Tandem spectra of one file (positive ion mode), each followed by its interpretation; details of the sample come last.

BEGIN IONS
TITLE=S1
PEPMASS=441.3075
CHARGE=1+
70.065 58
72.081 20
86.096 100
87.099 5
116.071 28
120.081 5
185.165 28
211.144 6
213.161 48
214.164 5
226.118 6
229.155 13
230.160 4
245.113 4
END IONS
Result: Ion C22H41N4O5+, likely [M+H]+ of C22H40N4O5; structure open. (p = 0.96). It comes off at 8.9 min.
Annotated peaks: m/z 70.065 C4H8N+; m/z 72.081 C4H10N+; m/z 86.096 C5H12N+; m/z 116.071 C5H10NO2+; m/z 120.081 C8H10N+; m/z 185.165 C10H21N2O+; m/z 211.144 C11H19N2O2+; m/z 213.161 C11H21N2O2+; m/z 226.118 C10H16N3O3+; m/z 229.155 C11H21N2O3+; m/z 245.113 C10H17N2O5+

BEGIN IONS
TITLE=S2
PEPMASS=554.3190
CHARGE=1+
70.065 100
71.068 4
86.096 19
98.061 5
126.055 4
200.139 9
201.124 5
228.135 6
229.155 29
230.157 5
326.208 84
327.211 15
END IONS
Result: Ion C26H44N5O8+, likely [M+H]+ of C26H43N5O8; structure open. (p = 1.00). It comes off at 8.9 min.
Annotated peaks: m/z 70.065 C4H8N+; m/z 86.096 C5H12N+; m/z 126.055 C6H8NO2+; m/z 200.139 C9H18N3O2+; m/z 201.124 C9H17N2O3+; m/z 228.135 C10H18N3O3+; m/z 229.155 C11H21N2O3+; m/z 326.208 C16H28N3O4+
Ranked candidates for C26H43N5O8 [M+H]+: CCC(C)C(NC(=O)C1CCCN1C(=O)C1CCCN1C(=O)C(NC(=O)C(N)CC(=O)O)C(C)CC)C(=O)O (in silico), p=0.11; something else, p=0.89

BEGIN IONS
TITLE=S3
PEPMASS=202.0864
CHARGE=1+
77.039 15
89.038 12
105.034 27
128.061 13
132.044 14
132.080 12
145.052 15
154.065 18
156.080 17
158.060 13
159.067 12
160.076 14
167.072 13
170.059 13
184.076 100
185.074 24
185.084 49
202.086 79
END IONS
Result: Formula only (level 4): ion C12H12NO2+; adduct uncertain. It comes off at 9.1 min.
Annotated peaks: m/z 77.039 C6H5+; m/z 89.038 C7H5+; m/z 105.034 C7H5O+ (C5H7NO lost); m/z 132.044 C8H6NO+ (C4H6O lost); m/z 132.080 C9H10N+ (C3H2O2 lost); m/z 145.052 C9H7NO+•; m/z 154.065 C11H8N+ (CH4O2 lost); m/z 156.080 C11H10N+ (CH2O2 lost); m/z 158.060 C10H8NO+ (C2H4O lost); m/z 160.076 C10H10NO+ (C2H2O lost); m/z 167.072 C12H9N+•; m/z 184.076 C12H10NO+ (H2O lost); m/z 185.084 C12H11NO+•; m/z 202.086 C12H12NO2+ precursor

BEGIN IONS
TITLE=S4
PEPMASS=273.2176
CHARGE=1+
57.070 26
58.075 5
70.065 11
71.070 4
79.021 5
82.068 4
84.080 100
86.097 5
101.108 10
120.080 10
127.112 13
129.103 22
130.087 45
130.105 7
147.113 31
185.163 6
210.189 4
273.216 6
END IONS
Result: C14H28N2O3, [M+H]+: Lys-C8:0 or an isomer (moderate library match). CCCCCCCC(=O)NC(CCCCN)C(=O)O. It comes off at 9.2 min.
Annotated peaks: m/z 57.070 C4H9+; m/z 84.080 C5H10N+; m/z 101.108 C5H13N2+; m/z 127.112 C8H15O+; m/z 129.103 C6H13N2O+; m/z 130.087 C6H12NO2+; m/z 147.113 C6H15N2O2+; m/z 273.216 C14H29N2O3+ precursor

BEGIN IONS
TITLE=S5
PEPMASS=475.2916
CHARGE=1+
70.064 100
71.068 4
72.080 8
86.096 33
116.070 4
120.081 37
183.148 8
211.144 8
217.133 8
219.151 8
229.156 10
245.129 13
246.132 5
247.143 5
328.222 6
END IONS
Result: Ion C25H39N4O5+, likely [M+H]+ of C25H38N4O5; structure open. (p = 0.95). It comes off at 9.2 min.
Annotated peaks: m/z 70.064 C4H8N+; m/z 72.080 C4H10N+; m/z 86.096 C5H12N+; m/z 116.070 C5H10NO2+; m/z 120.081 C8H10N+; m/z 211.144 C11H19N2O2+; m/z 217.133 C13H17N2O+; m/z 245.129 C14H17N2O2+; m/z 247.143 C14H19N2O2+; m/z 328.222 C16H30N3O4+
Ranked candidates for C25H38N4O5 [M+H]+: CCC(C)C(NC(=O)C1CCCN1C(=O)C(Cc1ccccc1)NC(=O)C(N)C(C)C)C(=O)O (in silico), p=0.13; CC(C)CC(NC(=O)C1CCCN1C(=O)C(Cc1ccccc1)NC(=O)C(N)C(C)C)C(=O)O (in silico), p=0.05; something else, p=0.82

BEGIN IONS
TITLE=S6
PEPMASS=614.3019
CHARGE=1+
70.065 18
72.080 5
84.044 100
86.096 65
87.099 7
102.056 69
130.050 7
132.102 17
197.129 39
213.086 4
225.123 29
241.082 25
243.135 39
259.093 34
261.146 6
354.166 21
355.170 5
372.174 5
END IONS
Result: Ion C27H44N5O11+, likely [M+H]+ of C27H43N5O11; structure open. Class: Polypeptides. (p = 0.94). It comes off at 9.3 min.
Annotated peaks: m/z 70.065 C4H8N+; m/z 72.080 C4H10N+; m/z 84.044 C4H6NO+; m/z 86.096 C5H12N+; m/z 102.056 C4H8NO2+; m/z 130.050 C5H8NO3+; m/z 132.102 C6H14NO2+; m/z 197.129 C10H17N2O2+; m/z 213.086 C9H13N2O4+; m/z 225.123 C11H17N2O3+; m/z 241.082 C10H13N2O5+; m/z 259.093 C10H15N2O6+; m/z 354.166 C16H24N3O6+
Ranked candidates for C27H43N5O11 [M+H]+: CC(C)CC(NC(=O)C(CCC(=O)O)NC(=O)C(CCC(=O)O)NC(=O)C(CC(C)C)NC(=O)C1CCC(=O)N1)C(=O)O (in silico), p=0.11; CCC(C)C(NC(=O)C(CCC(=O)O)NC(=O)C(CCC(=O)O)NC(=O)C(NC(=O)C1CCC(=O)N1)C(C)CC)C(=O)O (in silico), p=0.05; something else, p=0.84

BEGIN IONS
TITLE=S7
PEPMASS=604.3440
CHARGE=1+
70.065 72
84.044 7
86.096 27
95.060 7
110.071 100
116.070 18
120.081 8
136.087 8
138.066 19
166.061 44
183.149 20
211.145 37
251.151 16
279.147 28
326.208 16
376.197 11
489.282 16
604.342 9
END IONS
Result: Ion C29H46N7O7+, likely [M+H]+ of C29H45N7O7; structure open. (p = 0.96). It comes off at 9.4 min.
Annotated peaks: m/z 70.065 C4H8N+; m/z 84.044 C4H6NO+; m/z 86.096 C5H12N+; m/z 95.060 C5H7N2+; m/z 110.071 C5H8N3+; m/z 116.070 C5H10NO2+; m/z 120.081 C8H10N+; m/z 136.087 C7H10N3+; m/z 138.066 C6H8N3O+; m/z 166.061 C7H8N3O2+; m/z 183.149 C10H19N2O+; m/z 211.145 C11H19N2O2+; m/z 251.151 C12H19N4O2+; m/z 279.147 C15H21NO4+•; m/z 376.197 C18H26N5O4+; m/z 489.282 C24H37N6O5+; m/z 604.342 C29H46N7O7+ precursor

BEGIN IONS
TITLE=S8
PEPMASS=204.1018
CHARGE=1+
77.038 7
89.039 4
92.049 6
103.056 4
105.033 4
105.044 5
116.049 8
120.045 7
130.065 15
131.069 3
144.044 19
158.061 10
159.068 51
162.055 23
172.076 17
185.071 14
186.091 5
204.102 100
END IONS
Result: Composition C12H14NO2+; not identified further. Class: Quinolines and derivatives. (p = 1.00). It comes off at 9.4 min.
Annotated peaks: m/z 77.038 C6H5+; m/z 89.039 C7H5+; m/z 92.049 C6H6N+; m/z 105.033 C7H5O+ (C5H9NO lost); m/z 116.049 C8H6N+ (C4H8O2 lost); m/z 120.045 C7H6NO+ (C5H8O lost); m/z 130.065 C9H8N+ (C3H6O2 lost); m/z 144.044 C9H6NO+ (C3H8O lost); m/z 158.061 C10H8NO+ (C2H6O lost); m/z 159.068 C10H9NO+•; m/z 162.055 C9H8NO2+ (C3H6 lost); m/z 172.076 C11H10NO+ (CH4O lost); m/z 186.091 C12H12NO+ (H2O lost); m/z 204.102 C12H14NO2+ precursor

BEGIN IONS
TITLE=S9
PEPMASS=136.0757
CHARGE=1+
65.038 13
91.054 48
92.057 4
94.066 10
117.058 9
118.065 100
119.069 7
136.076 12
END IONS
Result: Composition C8H10NO+; not identified further. Class: Organooxygen compounds. (p = 1.00). It comes off at 9.5 min.
Annotated peaks: m/z 65.038 C5H5+ (C3H5NO lost); m/z 91.054 C7H7+ (CH3NO lost); m/z 94.066 C6H8N+ (C2H2O lost); m/z 118.065 C8H8N+ (H2O lost); m/z 136.076 C8H10NO+ precursor

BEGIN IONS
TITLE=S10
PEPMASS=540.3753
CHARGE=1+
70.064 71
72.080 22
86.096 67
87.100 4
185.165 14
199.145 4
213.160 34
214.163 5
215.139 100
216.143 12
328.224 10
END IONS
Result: Ion C27H50N5O6+, likely [M+H]+ of C27H49N5O6; structure open. (p = 0.96). It comes off at 9.6 min.
Annotated peaks: m/z 70.064 C4H8N+; m/z 72.080 C4H10N+; m/z 86.096 C5H12N+; m/z 185.165 C10H21N2O+; m/z 199.145 C10H19N2O2+; m/z 213.160 C11H21N2O2+; m/z 215.139 C10H19N2O3+; m/z 328.224 C16H30N3O4+

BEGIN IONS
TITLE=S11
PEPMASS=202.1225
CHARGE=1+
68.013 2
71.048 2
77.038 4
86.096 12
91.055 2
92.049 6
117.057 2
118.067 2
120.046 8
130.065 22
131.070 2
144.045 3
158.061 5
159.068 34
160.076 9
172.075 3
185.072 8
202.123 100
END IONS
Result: Ion C13H16NO+, likely [M+H]+ of C13H15NO; structure open. (p = 0.98). It comes off at 9.6 min.
Annotated peaks: m/z 68.013 C3H2NO+; m/z 77.038 C6H5+; m/z 86.096 C5H12N+; m/z 92.049 C6H6N+; m/z 130.065 C9H8N+ (C4H8O lost); m/z 144.045 C9H6NO+ (C4H10 lost); m/z 158.061 C10H8NO+ (C3H8 lost); m/z 159.068 C10H9NO+•; m/z 160.076 C10H10NO+ (C3H6 lost); m/z 172.075 C11H10NO+ (C2H6 lost); m/z 202.123 C13H16NO+ precursor
Ranked candidates for C13H15NO [M+H]+: 2-butyl-1H-quinolin-4-one, CCCCc1cc(=O)c2ccccc2[nH]1, p=0.38; 2-(2-methylpropyl)-1H-quinolin-4-one, CC(C)Cc1cc(=O)c2ccccc2[nH]1, p=0.16; something else, p=0.46

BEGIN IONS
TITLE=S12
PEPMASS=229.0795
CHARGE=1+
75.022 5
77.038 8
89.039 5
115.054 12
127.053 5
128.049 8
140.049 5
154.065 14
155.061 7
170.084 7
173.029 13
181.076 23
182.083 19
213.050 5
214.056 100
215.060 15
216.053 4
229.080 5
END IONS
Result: Ion C13H13N2S+, likely [M+H]+ of C13H12N2S; structure open. (p = 0.92). It comes off at 9.7 min.
Annotated peaks: m/z 77.038 C6H5+; m/z 89.039 C7H5+; m/z 115.054 C9H7+; m/z 128.049 C9H6N+; m/z 140.049 C10H6N+ (C3H7NS lost); m/z 154.065 C11H8N+ (C2H5NS lost); m/z 155.061 C10H7N2+ (C3H6S lost); m/z 173.029 C10H7NS+•; m/z 181.076 C12H9N2+ (CH4S lost); m/z 182.083 C12H10N2+•; m/z 214.056 C12H10N2S+•; m/z 229.080 C13H13N2S+ precursor
Ranked candidates for C13H12N2S [M+H]+: 1-methyl-4-methylthio-beta-carboline, CSc1cnc(C)c2[nH]c3ccccc3c12, p=0.41; CSc1ccc2c(c1)[nH]c1c(C)nccc12 (in silico), p=0.03; CSc1cc2c([nH]c3ccccc32)c(C)n1 (in silico), p=0.03; something else, p=0.53

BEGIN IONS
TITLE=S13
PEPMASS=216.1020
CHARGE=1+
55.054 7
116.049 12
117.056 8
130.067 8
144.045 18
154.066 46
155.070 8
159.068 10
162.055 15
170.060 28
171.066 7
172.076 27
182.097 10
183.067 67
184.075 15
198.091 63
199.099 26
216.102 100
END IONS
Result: Ion C13H14NO2+, likely [M+H]+ of C13H13NO2; structure open. (p = 0.95). It comes off at 9.7 min.
Annotated peaks: m/z 55.054 C4H7+; m/z 116.049 C8H6N+; m/z 144.045 C9H6NO+ (C4H8O lost); m/z 154.066 C11H8N+ (C2H6O2 lost); m/z 159.068 C10H9NO+•; m/z 162.055 C9H8NO2+ (C4H6 lost); m/z 170.060 C11H8NO+ (C2H6O lost); m/z 172.076 C11H10NO+ (C2H4O lost); m/z 183.067 C12H9NO+•; m/z 198.091 C13H12NO+ (H2O lost); m/z 199.099 C13H13NO+•; m/z 216.102 C13H14NO2+ precursor

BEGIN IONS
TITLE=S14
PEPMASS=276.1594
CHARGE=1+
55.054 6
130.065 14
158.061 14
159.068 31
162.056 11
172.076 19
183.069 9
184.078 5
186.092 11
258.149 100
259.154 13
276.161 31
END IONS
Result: Ion C16H22NO3+, likely [M+H]+ of C16H21NO3; structure open. (p = 0.91). It comes off at 9.9 min.
Annotated peaks: m/z 55.054 C4H7+; m/z 130.065 C9H8N+; m/z 158.061 C10H8NO+; m/z 159.068 C10H9NO+•; m/z 162.056 C9H8NO2+; m/z 172.076 C11H10NO+; m/z 186.092 C12H12NO+ (C4H10O2 lost); m/z 258.149 C16H20NO2+ (H2O lost); m/z 276.161 C16H22NO3+ precursor

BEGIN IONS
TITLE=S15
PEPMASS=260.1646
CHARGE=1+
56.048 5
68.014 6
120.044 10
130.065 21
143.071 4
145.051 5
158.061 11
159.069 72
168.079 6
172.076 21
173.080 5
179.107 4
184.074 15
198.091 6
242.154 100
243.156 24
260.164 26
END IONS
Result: Ion C16H22NO2+, likely [M+H]+ of C16H21NO2; structure open. Class: Quinolines and derivatives. (p = 0.96). It comes off at 9.9 min.
Annotated peaks: m/z 68.014 C3H2NO+; m/z 120.044 C7H6NO+; m/z 130.065 C9H8N+; m/z 159.069 C10H9NO+•; m/z 172.076 C11H10NO+ (C5H12O lost); m/z 179.107 C11H15O2+ (C5H7N lost); m/z 198.091 C13H12NO+ (C3H10O lost); m/z 242.154 C16H20NO+ (H2O lost); m/z 260.164 C16H22NO2+ precursor
Ranked candidates for C16H21NO2 [M+H]+: 2-(1-hydroxyheptyl)-1H-quinolin-4-one, CCCCCCC(O)c1cc(=O)c2ccccc2[nH]1, p=0.27; 2-(7-hydroxyheptyl)-1H-quinolin-4-one, O=c1cc(CCCCCCCO)[nH]c2ccccc12, p=0.04; 2-heptyl-3-hydroxy-3H-quinolin-4-one, CCCCCCCC1=Nc2ccccc2C(=O)C1O, p=0.03; something else, p=0.66

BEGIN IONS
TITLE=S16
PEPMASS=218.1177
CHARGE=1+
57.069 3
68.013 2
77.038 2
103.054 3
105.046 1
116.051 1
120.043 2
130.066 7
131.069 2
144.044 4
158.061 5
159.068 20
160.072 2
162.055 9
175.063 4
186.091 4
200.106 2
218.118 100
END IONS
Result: Ion C13H16NO2+, likely [M+H]+ of C13H15NO2; structure open. (p = 0.99). It comes off at 10.1 min.
Annotated peaks: m/z 57.069 C4H9+; m/z 68.013 C3H2NO+; m/z 77.038 C6H5+; m/z 103.054 C8H7+; m/z 116.051 C8H6N+; m/z 130.066 C9H8N+ (C4H8O2 lost); m/z 144.044 C9H6NO+ (C4H10O lost); m/z 158.061 C10H8NO+ (C3H8O lost); m/z 159.068 C10H9NO+•; m/z 162.055 C9H8NO2+ (C4H8 lost); m/z 175.063 C10H9NO2+•; m/z 186.091 C12H12NO+ (CH4O lost); m/z 200.106 C13H14NO+ (H2O lost); m/z 218.118 C13H16NO2+ precursor
Ranked candidates for C13H15NO2 [M+H]+: CC(C)Cc1cc(=O)c2ccccc2n1O (in silico), p=0.06; 2-butyl-1-hydroxyquinolin-4-one, CCCCc1cc(=O)c2ccccc2n1O, p=0.05; 3-butyl-4-hydroxyquinolin-2(1H)-one, CCCCc1c(O)c2ccccc2[nH]c1=O, p=0.04; something else, p=0.85

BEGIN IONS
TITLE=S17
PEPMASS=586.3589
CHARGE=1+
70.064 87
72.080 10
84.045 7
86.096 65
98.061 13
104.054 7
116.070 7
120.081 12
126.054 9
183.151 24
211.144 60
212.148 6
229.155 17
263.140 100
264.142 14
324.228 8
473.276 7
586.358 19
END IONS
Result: Ion C31H48N5O6+, likely [M+H]+ of C31H47N5O6; structure open. (p = 0.97). It comes off at 10.3 min.
Annotated peaks: m/z 70.064 C4H8N+; m/z 72.080 C4H10N+; m/z 84.045 C4H6NO+; m/z 86.096 C5H12N+; m/z 98.061 C5H8NO+; m/z 116.070 C5H10NO2+; m/z 120.081 C8H10N+; m/z 126.054 C6H8NO2+; m/z 211.144 C11H19N2O2+; m/z 229.155 C11H21N2O3+; m/z 263.140 C14H19N2O3+; m/z 324.228 C17H30N3O3+; m/z 473.276 C25H37N4O5+; m/z 586.358 C31H48N5O6+ precursor
Ranked candidates for C31H47N5O6 [M+H]+: CC(C)CC(N)C(=O)N1CCCC1C(=O)NC(CC(C)C)C(=O)N1CCCC1C(=O)NC(Cc1ccccc1)C(=O)O, p=0.27; CCC(C)C(NC(=O)C1CCCN1C(=O)C(N)CC(C)C)C(=O)N1CCCC1C(=O)NC(Cc1ccccc1)C(=O)O (in silico), p=0.06; CCC(C)C(N)C(=O)N1CCCC1C(=O)NC(CC(C)C)C(=O)N1CCCC1C(=O)NC(Cc1ccccc1)C(=O)O (in silico), p=0.03; something else, p=0.64

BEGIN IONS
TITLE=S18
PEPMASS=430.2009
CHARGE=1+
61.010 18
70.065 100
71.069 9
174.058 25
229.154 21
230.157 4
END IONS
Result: Ion C19H32N3O6S+, likely [M+H]+ of C19H31N3O6S; structure open. (p = 0.92). It comes off at 10.4 min.
Annotated peaks: m/z 61.010 C2H5S+; m/z 70.065 C4H8N+; m/z 174.058 C7H12NO2S+; m/z 229.154 C11H21N2O3+

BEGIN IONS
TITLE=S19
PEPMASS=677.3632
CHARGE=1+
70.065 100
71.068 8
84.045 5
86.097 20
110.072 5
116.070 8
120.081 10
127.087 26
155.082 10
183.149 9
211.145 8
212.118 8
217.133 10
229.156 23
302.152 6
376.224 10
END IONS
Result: Ion C36H49N6O7+, likely [M+H]+ of C36H48N6O7; structure open. (p = 0.94). It comes off at 10.5 min.
Annotated peaks: m/z 70.065 C4H8N+; m/z 84.045 C4H6NO+; m/z 86.097 C5H12N+; m/z 110.072 C5H8N3+; m/z 116.070 C5H10NO2+; m/z 120.081 C8H10N+; m/z 127.087 C6H11N2O+; m/z 155.082 C7H11N2O2+; m/z 183.149 C10H19N2O+; m/z 211.145 C11H19N2O2+; m/z 212.118 C13H14N3+; m/z 217.133 C13H17N2O+; m/z 376.224 C20H30N3O4+

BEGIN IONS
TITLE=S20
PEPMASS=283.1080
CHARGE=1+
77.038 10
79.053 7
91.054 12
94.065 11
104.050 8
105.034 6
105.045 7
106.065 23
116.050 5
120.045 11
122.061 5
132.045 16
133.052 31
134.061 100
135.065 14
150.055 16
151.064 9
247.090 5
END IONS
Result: Ion C16H15N2O3+, likely [M+H]+ of C16H14N2O3; structure open. (p = 0.94). It comes off at 10.8 min.
Annotated peaks: m/z 77.038 C6H5+; m/z 91.054 C7H7+; m/z 94.065 C6H8N+; m/z 104.050 C7H6N+; m/z 105.034 C7H5O+; m/z 105.045 C6H5N2+; m/z 106.065 C7H8N+; m/z 116.050 C8H6N+; m/z 120.045 C7H6NO+; m/z 122.061 C7H8NO+; m/z 132.045 C8H6NO+; m/z 133.052 C8H7NO+•; m/z 134.061 C8H8NO+; m/z 150.055 C8H8NO2+
Ranked candidates for C16H14N2O3 [M+H]+: (2-acetylphenyl)-(2-acetylphenyl)imino-oxidoazanium, CC(=O)c1ccccc1N=[N+]([O-])c1ccccc1C(C)=O, p=0.36; something else, p=0.64

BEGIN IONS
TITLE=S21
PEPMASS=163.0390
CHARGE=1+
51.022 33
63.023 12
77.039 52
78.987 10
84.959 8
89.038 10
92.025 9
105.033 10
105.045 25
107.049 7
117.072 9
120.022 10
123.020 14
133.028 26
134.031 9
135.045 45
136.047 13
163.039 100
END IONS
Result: Ion C9H7O3+, likely [M+H]+ of C9H6O3; structure open. (p = 0.91). It comes off at 10.9 min.
Annotated peaks: m/z 63.023 C5H3+; m/z 77.039 C6H5+ (C3H2O3 lost); m/z 89.038 C7H5+ (C2H2O3 lost); m/z 92.025 C6H4O+•; m/z 120.022 C7H4O2+•; m/z 133.028 C8H5O2+ (CH2O lost); m/z 135.045 C8H7O2+ (CO lost); m/z 163.039 C9H7O3+ precursor
Ranked candidates: 3-hydroxycumarine, O=c1oc2ccccc2cc1O as [M+H]+, p=0.43; 3-hydroxy-4-methoxy-3H-2-benzofuran-1-one, COc1cccc2c1C(O)OC2=O as [M+H-H2O]+, p=0.05; 6-Hydroxy-2H-chromen-2-one, O=c1ccc2cc(O)ccc2o1 as [M+H]+, p=0.04; something else, p=0.48

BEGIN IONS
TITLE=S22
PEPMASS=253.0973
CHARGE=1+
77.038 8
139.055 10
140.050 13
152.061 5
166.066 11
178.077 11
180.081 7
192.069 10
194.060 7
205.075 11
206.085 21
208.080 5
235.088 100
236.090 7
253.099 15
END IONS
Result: Ion C15H13N2O2+, likely [M+H]+ of C15H12N2O2; structure open. (p = 0.92). It comes off at 10.9 min.
Annotated peaks: m/z 77.038 C6H5+; m/z 139.055 C11H7+; m/z 140.050 C10H6N+; m/z 180.081 C13H10N+ (C2H3NO2 lost); m/z 194.060 C13H8NO+ (C2H5NO lost); m/z 206.085 C14H10N2+•; m/z 235.088 C15H11N2O+ (H2O lost); m/z 253.099 C15H13N2O2+ precursor

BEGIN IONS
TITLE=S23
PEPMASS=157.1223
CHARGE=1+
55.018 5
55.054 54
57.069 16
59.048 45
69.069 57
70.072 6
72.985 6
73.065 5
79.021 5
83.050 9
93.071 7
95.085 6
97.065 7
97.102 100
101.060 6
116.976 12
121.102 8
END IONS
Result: Ion C9H17O2+, likely [M+H]+ of C9H16O2; structure open. Class: Lactones. (p = 0.91). It comes off at 10.9 min.
Annotated peaks: m/z 55.018 C3H3O+; m/z 55.054 C4H7+; m/z 57.069 C4H9+; m/z 59.048 C3H7O+ (C6H10O lost); m/z 69.069 C5H9+ (C4H8O2 lost); m/z 73.065 C4H9O+ (C5H8O lost); m/z 83.050 C5H7O+ (C4H10O lost); m/z 95.085 C7H11+ (C2H6O2 lost); m/z 97.065 C6H9O+ (C3H8O lost); m/z 97.102 C7H13+ (C2H4O2 lost); m/z 101.060 C5H9O2+ (C4H8 lost)

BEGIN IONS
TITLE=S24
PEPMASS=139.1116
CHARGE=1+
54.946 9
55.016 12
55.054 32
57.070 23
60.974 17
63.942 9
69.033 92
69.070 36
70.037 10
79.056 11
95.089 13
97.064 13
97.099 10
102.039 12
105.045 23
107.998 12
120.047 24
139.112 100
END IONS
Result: Composition C9H15O+; not identified further. (p = 0.99). It comes off at 10.9 min.
Annotated peaks: m/z 55.054 C4H7+ (C5H8O lost); m/z 57.070 C4H9+ (C5H6O lost); m/z 69.033 C4H5O+ (C5H10 lost); m/z 69.070 C5H9+ (C4H6O lost); m/z 97.064 C6H9O+ (C3H6 lost); m/z 139.112 C9H15O+ precursor
Ranked candidates for C9H14O [M+H]+: Nona-2,5-dien-4-one, CC=CC(=O)C=CCCC, p=0.04; Isophorone, CC1=CC(=O)CC(C)(C)C1, p=0.04; something else, p=0.92

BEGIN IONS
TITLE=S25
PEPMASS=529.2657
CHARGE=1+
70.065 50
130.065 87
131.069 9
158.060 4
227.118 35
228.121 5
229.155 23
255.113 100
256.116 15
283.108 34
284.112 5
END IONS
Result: Composition C27H37N4O7+; not identified further. Another ion of the same compound would help confirm this. (p = 0.91). It comes off at 11.0 min.
Annotated peaks: m/z 70.065 C4H8N+; m/z 130.065 C9H8N+; m/z 158.060 C10H8NO+; m/z 227.118 C14H15N2O+; m/z 229.155 C11H21N2O3+; m/z 255.113 C15H15N2O2+; m/z 283.108 C16H15N2O3+

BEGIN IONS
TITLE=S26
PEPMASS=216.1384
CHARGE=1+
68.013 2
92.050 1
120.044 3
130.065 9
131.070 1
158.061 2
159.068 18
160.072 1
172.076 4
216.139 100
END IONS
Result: Ion C14H18NO+, likely [M+H]+ of C14H17NO; structure open. (p = 0.99). It comes off at 11.1 min.
Annotated peaks: m/z 68.013 C3H2NO+; m/z 92.050 C6H6N+; m/z 120.044 C7H6NO+ (C7H12 lost); m/z 130.065 C9H8N+ (C5H10O lost); m/z 158.061 C10H8NO+ (C4H10 lost); m/z 159.068 C10H9NO+•; m/z 172.076 C11H10NO+ (C3H8 lost); m/z 216.139 C14H18NO+ precursor
Ranked candidates for C14H17NO [M+H]+: Pseudane V, CCCCCc1cc(=O)c2ccccc2[nH]1, p=0.30; 2-isopentylquinoline-4-one, CC(C)CCc1cc(=O)c2ccccc2[nH]1, p=0.14; CCC(C)Cc1cc(=O)c2ccccc2[nH]1 (in silico), p=0.03; something else, p=0.53

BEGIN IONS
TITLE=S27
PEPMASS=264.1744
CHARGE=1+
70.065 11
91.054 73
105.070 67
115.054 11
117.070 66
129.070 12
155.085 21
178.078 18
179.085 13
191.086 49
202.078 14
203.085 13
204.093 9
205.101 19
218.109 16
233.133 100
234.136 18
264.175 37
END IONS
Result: [M+H]+ of Nortriptyline (C19H21N); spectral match. CNCCC=C1c2ccccc2CCc2ccccc21 A positional isomer or stereoisomer could give the same spectrum. It comes off at 11.3 min.
Annotated peaks: m/z 70.065 C4H8N+; m/z 91.054 C7H7+ benzyl/tropylium; m/z 105.070 C8H9+; m/z 115.054 C9H7+; m/z 117.070 C9H9+; m/z 129.070 C10H9+; m/z 155.085 C12H11+; m/z 178.078 C14H10+•; m/z 179.085 C14H11+ (C5H11N lost); m/z 191.086 C15H11+ (C4H11N lost); m/z 205.101 C16H13+ (C3H9N lost); m/z 218.109 C17H14+•; m/z 233.133 C18H17+ (CH5N lost); m/z 264.175 C19H22N+ precursor

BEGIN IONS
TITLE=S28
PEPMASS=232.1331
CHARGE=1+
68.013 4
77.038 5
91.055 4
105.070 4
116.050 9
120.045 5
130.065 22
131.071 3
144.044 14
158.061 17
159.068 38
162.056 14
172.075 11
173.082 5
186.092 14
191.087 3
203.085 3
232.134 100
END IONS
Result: Ion C14H18NO2+, likely [M+H]+ of C14H17NO2; structure open. Class: Quinolines and derivatives. (p = 0.99). It comes off at 11.3 min.
Annotated peaks: m/z 68.013 C3H2NO+; m/z 77.038 C6H5+; m/z 91.055 C7H7+; m/z 105.070 C8H9+; m/z 116.050 C8H6N+; m/z 120.045 C7H6NO+; m/z 130.065 C9H8N+; m/z 144.044 C9H6NO+ (C5H12O lost); m/z 158.061 C10H8NO+ (C4H10O lost); m/z 159.068 C10H9NO+•; m/z 162.056 C9H8NO2+ (C5H10 lost); m/z 172.075 C11H10NO+ (C3H8O lost); m/z 186.092 C12H12NO+ (C2H6O lost); m/z 232.134 C14H18NO2+ precursor
Ranked candidates for C14H17NO2 [M+H]+: 1-hydroxy-2-pentylquinolin-4-one, CCCCCc1cc(=O)c2ccccc2n1O, p=0.33; something else, p=0.67

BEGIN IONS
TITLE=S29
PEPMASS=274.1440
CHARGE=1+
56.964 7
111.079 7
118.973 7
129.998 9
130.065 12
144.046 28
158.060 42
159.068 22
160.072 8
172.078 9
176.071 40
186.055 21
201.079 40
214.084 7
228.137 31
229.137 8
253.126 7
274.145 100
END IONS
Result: Composition C16H20NO3+; not identified further. (p = 0.99). It comes off at 11.5 min.
Annotated peaks: m/z 130.065 C9H8N+; m/z 158.060 C10H8NO+; m/z 159.068 C10H9NO+•; m/z 176.071 C10H10NO2+ (C6H10O lost); m/z 186.055 C11H8NO2+ (C5H12O lost); m/z 201.079 C12H11NO2+•; m/z 274.145 C16H20NO3+ precursor

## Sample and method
Source: Pseudomonas aeruginosa
Mass spectrometer: timsTOF Pro
Time: grown to OD600 about 2
Method: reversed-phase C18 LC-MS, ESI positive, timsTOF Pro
Material: bacterial cell pellet
Medium: LB medium
Extract: methanol
Strain: isolate F2030
Study: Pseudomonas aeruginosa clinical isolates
Keywords: Pseudomonas aeruginosa
